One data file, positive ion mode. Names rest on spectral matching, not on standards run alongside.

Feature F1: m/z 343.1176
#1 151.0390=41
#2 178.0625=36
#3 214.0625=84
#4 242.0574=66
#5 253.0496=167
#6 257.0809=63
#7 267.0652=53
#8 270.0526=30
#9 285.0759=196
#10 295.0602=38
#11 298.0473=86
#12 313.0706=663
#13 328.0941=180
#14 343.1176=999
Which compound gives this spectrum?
Ion C19H19O6+, likely [M+H]+ of C19H18O6; structure open. CE 27.5.
Annotated peaks: 343.1176: C19H19O6+ (precursor) | 328.0941: C18H16O6+• | 313.0706: C17H13O6+ loss of C2H6 | 295.0602: C17H11O5+ loss of C2H8O | 285.0759: C16H13O5+ loss of C3H6O | 267.0652: C16H11O4+ loss of C3H8O2 | 257.0809: C15H13O4+ loss of C4H6O2 | 253.0496: C15H9O4+ loss of C4H10O2 | 214.0625: C13H10O3+• | 151.0390: C8H7O3+ loss of C11H12O3

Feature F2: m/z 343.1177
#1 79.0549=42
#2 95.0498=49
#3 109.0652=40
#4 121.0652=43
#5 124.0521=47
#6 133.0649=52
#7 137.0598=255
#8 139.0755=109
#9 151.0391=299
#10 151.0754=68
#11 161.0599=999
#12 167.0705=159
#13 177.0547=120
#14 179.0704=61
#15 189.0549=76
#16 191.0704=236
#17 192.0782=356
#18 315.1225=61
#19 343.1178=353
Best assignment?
Neutral formula C19H18O6 ([M+H]+); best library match Mundoserone, SMILES COc1ccc2c(c1)OC1COc3cc(OC)c(OC)cc3C1C2=O. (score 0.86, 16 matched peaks). CE 27.5.
Annotated peaks: 343.1178: C19H19O6+ (precursor) | 315.1225: C18H19O5+ loss of CO | 192.0782: C11H12O3+• | 191.0704: C11H11O3+ loss of C8H8O3 | 189.0549: C11H9O3+ loss of C8H10O3 | 179.0704: C10H11O3+ loss of C9H8O3 | 177.0547: C10H9O3+ loss of C9H10O3 | 167.0705: C9H11O3+ loss of C10H8O3 | 161.0599: C10H9O2+ loss of C9H10O4 | 151.0391: C8H7O3+ loss of C11H12O3 | 139.0755: C8H11O2+ | 137.0598: C8H9O2+

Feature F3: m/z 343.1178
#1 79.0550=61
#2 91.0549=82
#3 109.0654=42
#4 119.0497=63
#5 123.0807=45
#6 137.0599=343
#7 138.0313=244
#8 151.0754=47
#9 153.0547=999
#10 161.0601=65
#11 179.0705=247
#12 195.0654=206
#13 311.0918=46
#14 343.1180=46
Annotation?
Ion formula C19H19O6+; adduct and structure open. CE 27.5.
Annotated peaks: 343.1180: C19H19O6+ (precursor) | 311.0918: C18H15O5+ loss of CH4O | 195.0654: C10H11O4+ loss of C9H8O2 | 179.0705: C10H11O3+ loss of C9H8O3 | 161.0601: C10H9O2+ loss of C9H10O4 | 153.0547: C8H9O3+ loss of C11H10O3 | 151.0754: C9H11O2+ loss of C10H8O4 | 138.0313: C7H6O3+• | 137.0599: C8H9O2+ | 123.0807: C8H11O+ | 119.0497: C8H7O+ | 109.0654: C7H9O+ | 91.0549: C7H7+ | 79.0550: C6H7+

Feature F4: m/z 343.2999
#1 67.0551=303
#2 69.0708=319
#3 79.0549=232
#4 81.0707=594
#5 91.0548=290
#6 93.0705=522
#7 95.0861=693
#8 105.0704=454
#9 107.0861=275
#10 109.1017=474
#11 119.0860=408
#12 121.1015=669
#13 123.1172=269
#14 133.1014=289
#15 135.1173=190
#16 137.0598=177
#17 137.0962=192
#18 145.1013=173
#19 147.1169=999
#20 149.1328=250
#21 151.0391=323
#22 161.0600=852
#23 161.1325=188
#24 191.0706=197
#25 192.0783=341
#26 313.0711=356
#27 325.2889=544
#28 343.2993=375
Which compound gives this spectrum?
Ion formula C24H39O+; adduct and structure open. CE 27.5.
Annotated peaks: 343.2993: C24H39O+ (precursor) | 325.2889: C24H37+ loss of H2O | 161.1325: C12H17+ loss of C12H22O | 149.1328: C11H17+ loss of C13H22O | 147.1169: C11H15+ loss of C13H24O | 145.1013: C11H13+ loss of C13H26O | 137.0962: C9H13O+ | 135.1173: C10H15+ | 133.1014: C10H13+ | 123.1172: C9H15+ | 121.1015: C9H13+ | 119.0860: C9H11+ | 109.1017: C8H13+ | 107.0861: C8H11+ | 105.0704: C8H9+ | 95.0861: C7H11+ | 93.0705: C7H9+ | 91.0548: C7H7+ | 81.0707: C6H9+ | 79.0549: C6H7+ | 69.0708: C5H9+ | 67.0551: C5H7+

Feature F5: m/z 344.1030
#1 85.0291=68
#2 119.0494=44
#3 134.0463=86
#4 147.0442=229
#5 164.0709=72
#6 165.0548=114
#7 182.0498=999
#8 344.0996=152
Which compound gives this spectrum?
Ion C12H18N5O5S+, likely [M+H]+ of C12H17N5O5S; structure open. Class: Purine nucleosides. CE 27.5.
Annotated peaks: 344.0996: C12H18N5O5S+ (precursor) | 182.0498: C6H8N5S+ loss of C6H10O5 | 165.0548: C9H9O3+ loss of C3H9N5O2S | 164.0709: C9H10NO2+ loss of C3H8N4O3S | 147.0442: C9H7O2+ loss of C3H11N5O3S | 134.0463: C5H4N5+ | 119.0494: C8H7O+ | 85.0291: C4H5O2+
Chance of each structure for C12H17N5O5S [M+H]+: 0.09 CSc1nc(N)c2ncn(C3OC(CO)C(O)C(O)C3O)c2n1 (in silico) | 0.07 CSc1nc(N)c2ncn(C3OC(C(O)CO)C(O)C3O)c2n1 (in silico) | 0.04 CSc1nc(N)nc2c1ncn2C1OC(CO)C(O)C(O)C1O (in silico) | 0.80 none of these

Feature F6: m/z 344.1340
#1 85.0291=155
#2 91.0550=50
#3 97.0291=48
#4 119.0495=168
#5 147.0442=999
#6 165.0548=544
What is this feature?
Ion C15H22NO8+, likely [M+NH4]+ of C15H18O8; structure open. CE 27.5.
Annotated peaks: 165.0548: C9H9O3+ loss of C6H13NO5 | 147.0442: C9H7O2+ loss of C6H15NO6 | 119.0495: C8H7O+ | 97.0291: C5H5O2+ | 91.0550: C7H7+ | 85.0291: C4H5O2+
Chance of each structure for C15H18O8 [M+NH4]+: 0.30 O=C(O)C=Cc1ccc(OC2OC(CO)C(O)C(O)C2O)cc1 | 0.08 Coumaroyl Hexoside, O=C(C=Cc1ccc(O)cc1)OC1OC(CO)C(O)C(O)C1O | 0.05 O=C(O)C=Cc1ccccc1OC1OC(CO)C(O)C(O)C1O | 0.57 none of these

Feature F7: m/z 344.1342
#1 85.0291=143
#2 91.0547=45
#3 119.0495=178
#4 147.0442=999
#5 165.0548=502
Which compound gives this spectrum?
Ion C15H22NO8+, likely [M+NH4]+ of C15H18O8; structure open. Class: Organooxygen compounds. CE 27.5.
Annotated peaks: 165.0548: C9H9O3+ loss of C6H13NO5 | 147.0442: C9H7O2+ loss of C6H15NO6 | 119.0495: C8H7O+ | 91.0547: C7H7+ | 85.0291: C4H5O2+
Chance of each structure for C15H18O8 [M+NH4]+: 0.30 O=C(O)C=Cc1ccc(OC2OC(CO)C(O)C(O)C2O)cc1 | 0.08 Coumaroyl Hexoside, O=C(C=Cc1ccc(O)cc1)OC1OC(CO)C(O)C(O)C1O | 0.05 O=C(O)C=Cc1ccccc1OC1OC(CO)C(O)C(O)C1O | 0.57 none of these

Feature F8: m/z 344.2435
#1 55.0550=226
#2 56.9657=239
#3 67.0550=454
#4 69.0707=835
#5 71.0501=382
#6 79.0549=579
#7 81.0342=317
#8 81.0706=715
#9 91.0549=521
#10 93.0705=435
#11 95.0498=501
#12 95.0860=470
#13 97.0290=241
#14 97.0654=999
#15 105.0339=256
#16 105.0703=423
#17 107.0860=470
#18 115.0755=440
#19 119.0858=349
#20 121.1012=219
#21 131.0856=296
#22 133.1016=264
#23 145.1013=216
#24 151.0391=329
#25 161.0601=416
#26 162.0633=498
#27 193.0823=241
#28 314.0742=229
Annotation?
Ion C18H34NO5+, likely [M+NH4]+ of C18H30O5; structure open. CE 27.5.
Annotated peaks: 161.0601: C10H9O2+ loss of C8H25NO3 | 151.0391: C8H7O3+ loss of C10H27NO2 | 145.1013: C11H13+ loss of C7H21NO5 | 133.1016: C10H13+ | 131.0856: C10H11+ | 121.1012: C9H13+ | 119.0858: C9H11+ | 115.0755: C6H11O2+ | 107.0860: C8H11+ | 105.0703: C8H9+ | 105.0339: C7H5O+ | 97.0654: C6H9O+ | 97.0290: C5H5O2+ | 95.0860: C7H11+ | 95.0498: C6H7O+ | 93.0705: C7H9+ | 91.0549: C7H7+ | 81.0706: C6H9+ | 81.0342: C5H5O+ | 79.0549: C6H7+ | 71.0501: C4H7O+ | 69.0707: C5H9+ | 67.0550: C5H7+ | 55.0550: C4H7+

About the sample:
Species named by the depositors: Amorpha fruticosa
Acquired on: Q Exactive
Title: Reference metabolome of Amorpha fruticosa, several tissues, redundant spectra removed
